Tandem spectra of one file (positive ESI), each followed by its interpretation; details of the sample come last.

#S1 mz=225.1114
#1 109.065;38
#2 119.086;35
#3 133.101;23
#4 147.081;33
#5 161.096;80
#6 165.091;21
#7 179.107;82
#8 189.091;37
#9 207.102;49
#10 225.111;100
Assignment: Unknown. Retention time: 2.3 min.

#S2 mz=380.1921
#1 81.070;13 = C6H9+
#2 95.086;41 = C7H11+
#3 109.101;32 = C8H13+
#4 113.060;11 = C6H9O2+
#5 114.066;11
#6 123.117;65 = C9H15+
#7 133.101;31 = C10H13+
#8 141.018;20 = C6H5O4+
#9 151.112;91 = C10H15O+
#10 169.122;100 = C10H17O2+
Assignment: Likely formula C16H26O9 ([M+NH4]+, ion C16H30NO9+). Estimated probability 0.97. Retention time: 2.6 min.

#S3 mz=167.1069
#1 79.055;25 = C6H7+
#2 84.960;28
#3 93.070;25 = C7H9+
#4 105.070;12 = C8H9+
#5 107.086;100 = C8H11+
#6 109.065;20 = C7H9O+
#7 121.101;35 = C9H13+
#8 135.068;10
#9 149.096;44 = C10H13O+
#10 167.107;21 = C10H15O2+ precursor
Assignment: The ion is C10H15O2+. Estimated probability 1.00. Retention time: 2.0 min.

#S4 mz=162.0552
#1 91.054;10 = C7H7+
#2 105.034;59 = C7H5O+
#3 105.070;6
#4 116.050;7 = C8H6N+
#5 118.065;100 = C8H8N+
#6 130.047;9
#7 134.060;9 = C8H8NO+
#8 135.081;6
#9 144.045;15 = C9H6NO+
#10 162.055;81 = C9H8NO2+ precursor
Assignment: The ion is C9H8NO2+. Estimated probability 0.99. Retention time: 2.0 min.
Structure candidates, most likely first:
  2-phenyloxazol-5(4H)-one, O=C1CN=C(c2ccccc2)O1 as [M+H]+ 0.13
  Hippuric acid, O=C(O)CNC(=O)c1ccccc1 as [M+H-H2O]+ 0.05
  not listed 0.82

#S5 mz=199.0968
#1 91.054;22 = C7H7+
#2 93.070;51 = C7H9+
#3 107.049;20 = C7H7O+
#4 107.086;18 = C8H11+
#5 117.070;31 = C9H9+
#6 121.065;19 = C8H9O+
#7 135.081;100 = C9H11O+
#8 153.091;19 = C9H13O2+
#9 163.076;69 = C10H11O2+
#10 199.097;16 = C10H15O4+ precursor
Assignment: Level 3: related to the [M+H]+ ion of Alyxialactone, CC1C(O)CC2C(CO)C(=O)OCC12, with -H2 (-2.0157 Da). Formula C10H14O4, [M+H]+. The link is tentative. Retention time: 1.9 min.

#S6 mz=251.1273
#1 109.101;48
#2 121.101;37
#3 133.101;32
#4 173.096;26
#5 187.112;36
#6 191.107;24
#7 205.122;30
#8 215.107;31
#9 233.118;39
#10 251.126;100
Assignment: Unassigned. Retention time: 2.6 min.

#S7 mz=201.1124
#1 91.054;16 = C7H7+
#2 93.070;16 = C7H9+
#3 95.086;40 = C7H11+
#4 109.101;26 = C8H13+
#5 119.086;93 = C9H11+
#6 137.096;100 = C9H13O+
#7 147.081;14 = C10H11O+
#8 165.091;22 = C10H13O2+
#9 180.035;14
#10 201.112;23 = C10H17O4+ precursor
Assignment: The ion is C10H17O4+. Estimated probability 1.00. Retention time: 2.3 min.

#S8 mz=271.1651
#1 55.055;11 = C4H7+
#2 83.061;11 = C4H7N2+
#3 84.045;34 = C4H6NO+
#4 97.101;18 = C7H13+
#5 101.071;18 = C4H9N2O+
#6 125.096;27 = C8H13O+
#7 129.066;29 = C5H9N2O2+
#8 130.050;100 = C5H8NO3+
#9 142.123;11 = C8H16NO+
#10 147.077;38 = C5H11N2O3+
Assignment: The ion is C13H23N2O4+. Class: Carboxylic acids and derivatives. Estimated probability 1.00. Retention time: 2.7 min.

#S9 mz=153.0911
#1 55.055;17 = C4H7+
#2 67.055;100 = C5H7+
#3 79.054;25 = C6H7+
#4 81.070;41 = C6H9+
#5 93.070;71 = C7H9+
#6 107.086;33 = C8H11+
#7 109.101;48 = C8H13+
#8 125.096;26 = C8H13O+
#9 135.081;20 = C9H11O+
#10 153.091;93 = C9H13O2+ precursor
Assignment: The ion is C9H13O2+. Estimated probability 1.00. Retention time: 2.6 min.

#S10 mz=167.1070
#1 57.034;14 = C3H5O+
#2 79.055;30 = C6H7+
#3 84.960;20
#4 93.070;34 = C7H9+
#5 105.070;16 = C8H9+
#6 107.086;100 = C8H11+
#7 121.101;38 = C9H13+
#8 139.076;20 = C8H11O2+
#9 149.096;51 = C10H13O+
#10 167.107;19 = C10H15O2+ precursor
Assignment: The ion is C10H15O2+. Estimated probability 1.00. Retention time: 2.2 min.

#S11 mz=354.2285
#1 60.081;25 = C3H10N+
#2 85.029;100 = C4H5O2+
#3 91.054;16 = C7H7+
#4 105.070;19 = C8H9+
#5 131.086;8 = C10H11+
#6 133.101;48 = C10H13+
#7 144.102;7 = C7H14NO2+
#8 147.117;9 = C11H15+
#9 175.112;10 = C12H15O+
#10 354.228;98 = C19H32NO5+ precursor
Assignment: Lipid: CAR 12:3;O (C19H31NO5, [M+H]+). Retention time: 2.6 min.

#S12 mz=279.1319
#1 110.071;17
#2 120.081;7 = C8H10N+
#3 144.066;7 = C6H10NO3+
#4 151.048;13 = C5H8N2NaO2+
#5 152.032;15 = C5H7NNaO3+
#6 156.077;12
#7 165.091;18 = C10H13O2+
#8 169.059;15 = C5H10N2NaO3+
#9 262.105;16 = C12H17NNaO4+
#10 279.132;100 = C12H20N2NaO4+ precursor
Assignment: Likely formula C12H20N2O4 ([M+Na]+, ion C12H20N2NaO4+). Class: Carboxylic acids and derivatives. Estimated probability 0.98. Retention time: 2.2 min.

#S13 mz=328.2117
#1 60.081;13 = C3H10N+
#2 79.054;5 = C6H7+
#3 81.070;30 = C6H9+
#4 85.029;26 = C4H5O2+
#5 107.086;21 = C8H11+
#6 123.080;8 = C8H11O+
#7 125.096;74 = C8H13O+
#8 167.107;5 = C10H15O2+
#9 269.138;7 = C14H21O5+
#10 328.212;100 = C17H30NO5+ precursor
Assignment: The ion is C17H30NO5+. Estimated probability 0.98. Retention time: 2.7 min.

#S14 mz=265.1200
#1 84.045;20 = C4H6NO+
#2 91.054;15 = C7H7+
#3 120.081;15
#4 122.027;9
#5 129.066;13 = C5H9N2O2+
#6 130.050;100 = C5H8NO3+
#7 136.076;14 = C8H10NO+
#8 143.073;9
#9 147.077;11 = C5H11N2O3+
#10 151.076;11
Assignment: C13H16N2O4, [M+H]+: Phenylacetylglutamine or an isomer (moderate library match). C(CCC(N)=O)(NC(=O)Cc1ccccc1)C(=O)O. (Carboxylic acids and derivatives). Retention time: 2.4 min.

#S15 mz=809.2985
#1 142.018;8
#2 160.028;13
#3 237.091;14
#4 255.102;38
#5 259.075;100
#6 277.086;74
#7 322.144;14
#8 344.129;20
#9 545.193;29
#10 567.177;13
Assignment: Unassigned. Retention time: 1.8 min.

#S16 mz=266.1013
#1 84.045;27 = C4H6NO+
#2 91.054;31 = C7H7+ benzyl/tropylium
#3 102.055;16 = C4H8NO2+
#4 129.066;4
#5 130.050;100 = C5H8NO3+
#6 131.054;5
#7 136.076;5
#8 147.077;4
#9 148.061;24 = C5H10NO4+ from *NC(CCC(=O)O)C(=O)O
Assignment: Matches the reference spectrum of N-Phenylacetylglutamic acid. Formula C13H15NO5, ion [M+H]+, structure c1ccc(CC(=O)NC(CCC(=O)O)C(=O)O)cc1. Belongs to Organic acids and derivatives / Carboxylic acids and derivatives. Retention time: 2.0 min.

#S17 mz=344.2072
#1 60.081;26 = C3H10N+
#2 85.029;70 = C4H5O2+
#3 95.086;22 = C7H11+
#4 119.086;48 = C9H11+
#5 137.096;34 = C9H13O+
#6 147.081;30 = C10H11O+
#7 165.091;39 = C10H13O2+
#8 239.128;17 = C13H19O4+
#9 267.122;10 = C14H19O5+
#10 344.207;100 = C17H30NO6+ precursor
Assignment: Fragments are those of a acylcarnitine. Mass fits CAR 10:2;O2, C17H29NO6, as [M+H]+. Retention time: 2.5 min.

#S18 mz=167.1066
#1 79.055;29 = C6H7+
#2 84.960;69
#3 93.070;35 = C7H9+
#4 102.970;18
#5 105.070;13 = C8H9+
#6 107.086;100 = C8H11+
#7 121.065;11 = C8H9O+
#8 121.101;49 = C9H13+
#9 149.096;37 = C10H13O+
#10 167.107;21 = C10H15O2+ precursor
Assignment: The ion is C10H15O2+. Estimated probability 1.00. Retention time: 1.8 min.

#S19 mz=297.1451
#1 84.081;50 = C5H10N+
#2 148.112;66 = C10H14N+
#3 150.091;68 = C9H12NO+
#4 164.107;67 = C10H14NO+
#5 175.123;83 = C11H15N2+
#6 191.118;45 = C11H15N2O+
#7 192.102;64 = C11H14NO2+
#8 255.134;73 = C12H19N2O4+
#9 269.150;100 = C13H21N2O4+
#10 279.134;42 = C14H19N2O4+
Assignment: Likely formula C14H20N2O5 ([M+H]+, ion C14H21N2O5+). Class: Carboxylic acids and derivatives. Estimated probability 0.77. Retention time: 2.1 min.
Structure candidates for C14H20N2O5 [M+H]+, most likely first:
  CC(=O)NC(CCCCn1c(C=O)ccc1CO)C(=O)O (in silico) 0.15
  not listed 0.85

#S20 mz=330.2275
#1 60.081;18 = C3H10N+
#2 85.029;100 = C4H5O2+
#3 107.086;7 = C8H11+
#4 109.101;17 = C8H13+
#5 123.117;5 = C9H15+
#6 133.101;34 = C10H13+
#7 151.112;37 = C10H15O+
#8 169.123;10 = C10H17O2+
#9 253.143;7 = C14H21O4+
#10 330.227;99 = C17H32NO5+ precursor
Assignment: acylcarnitine; CAR 10:1;O; C17H31NO5; [M+H]+. Retention time: 2.4 min.

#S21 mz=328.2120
#1 60.081;22 = C3H10N+
#2 79.055;11 = C6H7+
#3 81.070;13 = C6H9+
#4 85.029;99 = C4H5O2+
#5 93.070;10 = C7H9+
#6 107.086;46 = C8H11+
#7 121.101;23 = C9H13+
#8 149.096;35 = C10H13O+
#9 167.107;19 = C10H15O2+
#10 328.212;100 = C17H30NO5+ precursor
Assignment: Lipid: CAR 10:2;O (C17H29NO5, [M+H]+). Retention time: 2.3 min.

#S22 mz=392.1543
#1 85.029;4 = C4H5O2+
#2 107.086;9 = C8H11+
#3 135.080;14 = C9H11O+
#4 149.023;5 = C8H5O3+
#5 153.091;3
#6 163.076;100 = C10H11O2+
#7 164.079;5
#8 181.086;58 = C10H13O3+
#9 182.089;3
#10 199.097;25 = C10H15O4+
Assignment: Likely formula C16H22O10 ([M+NH4]+, ion C16H26NO10+). Estimated probability 0.99. Retention time: 2.4 min.
Structure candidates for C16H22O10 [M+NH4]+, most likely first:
  CC(=CC1C(C(=O)OC2OC(C(=O)O)C(O)C(O)C2O)C1(C)C)C(=O)O 0.13
  not listed 0.87

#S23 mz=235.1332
#1 105.070;23 = C8H9+
#2 121.065;24 = C8H9O+
#3 133.065;32 = C9H9O+
#4 157.101;26 = C12H13+
#5 171.117;64 = C13H15+
#6 175.112;30 = C12H15O+
#7 189.127;57 = C13H17O+
#8 199.112;36 = C14H15O+
#9 217.123;100 = C14H17O2+
#10 235.132;66 = C14H19O3+ precursor
Assignment: The ion is C14H19O3+. Estimated probability 1.00. Retention time: 2.4 min.

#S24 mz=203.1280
#1 57.034;19 = C3H5O+
#2 71.050;21 = C4H7O+
#3 79.055;29 = C6H7+
#4 93.070;29 = C7H9+
#5 97.065;20 = C6H9O+
#6 107.086;100 = C8H11+
#7 121.101;51 = C9H13+
#8 131.086;19 = C10H11+
#9 149.096;71 = C10H13O+
#10 167.107;27 = C10H15O2+
Assignment: The ion is C10H19O4+. Estimated probability 1.00. Retention time: 2.1 min.

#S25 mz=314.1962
#1 70.066;18 = C4H8N+
#2 85.029;86 = C4H5O2+
#3 93.070;21 = C7H9+
#4 107.086;20 = C8H11+
#5 125.096;15 = C8H13O+
#6 135.081;52 = C9H11O+
#7 151.076;18 = C9H11O2+
#8 153.091;48 = C9H13O2+
#9 171.102;19 = C9H15O3+
#10 314.196;100 = C16H28NO5+ precursor
Assignment: Level 3: CAR 9:2;O | C16H27NO5 | [M+H]+. Retention time: 1.9 min.

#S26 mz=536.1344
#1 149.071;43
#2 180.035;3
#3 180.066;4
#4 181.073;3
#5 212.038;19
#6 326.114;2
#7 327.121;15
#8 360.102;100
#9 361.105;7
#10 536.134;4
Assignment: Unknown. Retention time: 2.4 min.

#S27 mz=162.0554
#1 91.054;6 = C7H7+
#2 105.034;13
#3 116.050;6 = C8H6N+
#4 117.070;4
#5 118.065;100 = C8H8N+
#6 119.069;5
#7 134.060;5 = C8H8NO+
#8 135.081;4
#9 144.045;15 = C9H6NO+
#10 162.055;63 = C9H8NO2+ precursor
Assignment: Tentative: Indole-3-carboxylic acid (C9H7NO2, [M+H]+), c1(C(=O)O)c[nH]c2ccccc12, or a close isomer. Belongs to Organoheterocyclic compounds > Indoles and derivatives. Retention time: 2.2 min.

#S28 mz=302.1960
#1 60.081;19 = C3H10N+
#2 81.070;14 = C6H9+
#3 85.029;100 = C4H5O2+
#4 95.086;52 = C7H11+
#5 123.081;22 = C8H11O+
#6 141.091;19 = C8H13O2+
#7 168.048;22
#8 172.043;27
#9 215.085;12
#10 302.196;85 = C15H28NO5+ precursor
Assignment: acylcarnitine; CAR 8:1;O; C15H27NO5; [M+H]+. Retention time: 1.8 min.

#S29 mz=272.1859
#1 60.081;10 = C3H10N+
#2 83.086;9 = C6H11+
#3 85.029;100 = C4H5O2+
#4 111.081;5 = C7H11O+
#5 213.113;23 = C11H17O4+
#6 272.186;53 = C14H26NO4+ precursor
Assignment: Level 3: CAR 7:1 | C14H25NO4 | [M+H]+. Retention time: 2.3 min.

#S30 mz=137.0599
#1 67.055;14 = C5H7+
#2 79.055;14 = C6H7+
#3 81.070;64 = C6H9+
#4 91.054;51 = C7H7+
#5 93.070;13 = C7H9+
#6 95.086;25
#7 109.065;43 = C7H9O+
#8 120.045;26
#9 122.036;15 = C7H6O2+•
#10 137.060;100 = C8H9O2+ precursor
Assignment: The ion is C8H9O2+. Estimated probability 1.00. Retention time: 1.9 min.

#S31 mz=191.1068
#1 91.054;15 = C7H7+
#2 117.070;11 = C9H9+
#3 131.086;100 = C10H11+
#4 133.065;22 = C9H9O+
#5 145.101;55 = C11H13+
#6 146.060;11
#7 149.096;14 = C10H13O+
#8 163.112;20 = C11H15O+
#9 173.096;31 = C12H13O+
#10 191.107;82 = C12H15O2+ precursor
Assignment: The ion is best explained as C12H15O2+. Retention time: 2.3 min.

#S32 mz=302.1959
#1 60.081;14 = C3H10N+
#2 81.070;53 = C6H9+
#3 85.029;15 = C4H5O2+
#4 99.081;100 = C6H11O+
#5 141.091;4
#6 144.102;4
#7 145.050;4
#8 159.102;6 = C8H15O3+
#9 243.123;12 = C12H19O5+
#10 302.196;89 = C15H28NO5+ precursor
Assignment: Likely formula C15H27NO5 ([M+H]+, ion C15H28NO5+). Estimated probability 0.94. Retention time: 2.1 min.
Structure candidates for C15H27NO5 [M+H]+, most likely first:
  CC1CCCC(CC(=O)OC(CC(=O)[O-])C[N+](C)(C)C)O1 (in silico) 0.12
  CCC1CCC(CC(=O)OC(CC(=O)[O-])C[N+](C)(C)C)O1 (in silico) 0.03
  not listed 0.85

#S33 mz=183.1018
#1 67.055;23 = C5H7+
#2 91.054;35 = C7H7+
#3 93.070;32 = C7H9+
#4 95.086;70 = C7H11+
#5 109.101;39 = C8H13+
#6 119.086;100 = C9H11+
#7 137.096;88 = C9H13O+
#8 147.081;21 = C10H11O+
#9 165.091;32 = C10H13O2+
#10 183.102;24 = C10H15O3+ precursor
Assignment: The ion is C10H15O3+. Estimated probability 1.00. Retention time: 2.3 min.

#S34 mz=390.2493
#1 60.081;24 = C3H10N+
#2 85.029;58 = C4H5O2+
#3 147.117;45 = C11H15+
#4 157.101;13 = C12H13+
#5 165.128;17 = C11H17O+
#6 175.112;21 = C12H15O+
#7 193.122;24 = C12H17O2+
#8 211.133;13 = C12H19O3+
#9 229.144;28 = C12H21O4+
#10 390.249;100 = C19H36NO7+ precursor
Assignment: Likely formula C19H35NO7 ([M+H]+, ion C19H36NO7+). Estimated probability 0.98. Retention time: 2.4 min.

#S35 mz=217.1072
#1 91.054;20 = C7H7+
#2 93.070;46 = C7H9+
#3 107.086;15 = C8H11+
#4 117.070;26 = C9H9+
#5 121.065;20 = C8H9O+
#6 135.081;100 = C9H11O+
#7 153.091;18 = C9H13O2+
#8 163.076;91 = C10H11O2+
#9 181.086;20 = C10H13O3+
#10 199.097;43 = C10H15O4+
Assignment: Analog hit: Hydroxysebacic acid | O=C(O)CCCCCCC(O)CC(=O)O | [M+H]+ | delta -2.0157 | -H2. Formula C10H16O5, [M+H]+. Treat the relationship as a lead only. Retention time: 1.9 min.

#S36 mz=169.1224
#1 67.055;38 = C5H7+
#2 71.050;36 = C4H7O+
#3 71.086;36 = C5H11+
#4 81.070;74 = C6H9+
#5 95.086;34 = C7H11+
#6 99.081;29 = C6H11O+
#7 109.101;46 = C8H13+
#8 123.081;49 = C8H11O+
#9 123.117;49 = C9H15+
#10 141.128;100 = C9H17O+
Assignment: The ion is C10H17O2+. Estimated probability 1.00. Retention time: 2.4 min.

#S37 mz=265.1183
#1 83.061;5 = C4H7N2+
#2 84.045;20 = C4H6NO+
#3 91.054;15 = C7H7+ benzyl/tropylium
#4 101.071;3 = C4H9N2O+
#5 129.066;13 = C5H9N2O2+
#6 130.050;100 = C5H8NO3+ from *C(CCC(N)=O)C(=O)O
#7 131.054;3
#8 136.076;16 = C8H10NO+ from *NC(=O)Cc1ccccc1
#9 147.077;12 = C5H11N2O3+ from *NC(CCC(N)=O)C(=O)O
#10 265.118;3 = C13H17N2O4+ precursor
Assignment: [M+H]+, C13H16N2O4, NC(=O)CCC(NC(=O)Cc1ccccc1)C(=O)O, Phenylacetylglutamine [level 2]. Belongs to Organic acids and derivatives > Carboxylic acids and derivatives. Retention time: 1.8 min.

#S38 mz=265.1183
#1 83.061;4 = C4H7N2+
#2 84.045;21 = C4H6NO+
#3 91.054;17 = C7H7+ benzyl/tropylium
#4 95.086;5
#5 129.066;12 = C5H9N2O2+
#6 130.050;100 = C5H8NO3+ from *C(CCC(N)=O)C(=O)O
#7 136.076;14 = C8H10NO+ from *NC(=O)Cc1ccccc1
#8 137.096;9
#9 147.077;10 = C5H11N2O3+ from *NC(CCC(N)=O)C(=O)O
#10 165.091;4
Assignment: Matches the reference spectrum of Phenylacetylglutamine. Formula C13H16N2O4, ion [M+H]+, structure NC(=O)CCC(NC(=O)Cc1ccccc1)C(=O)O. Class: Organic acids and derivatives / Carboxylic acids and derivatives. Retention time: 2.2 min.

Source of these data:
Source: Homo sapiens
Acquired on: Q Exactive
Preparation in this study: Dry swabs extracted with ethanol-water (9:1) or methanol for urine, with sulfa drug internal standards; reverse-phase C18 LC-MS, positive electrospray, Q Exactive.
Method: C18 positive ESI, Q Exactive
Clinical group: healthy
Material: urine
Extract: methanol
Data set: Amerindians UrbanizationGradient
Keywords: feces, urine, skin, urban
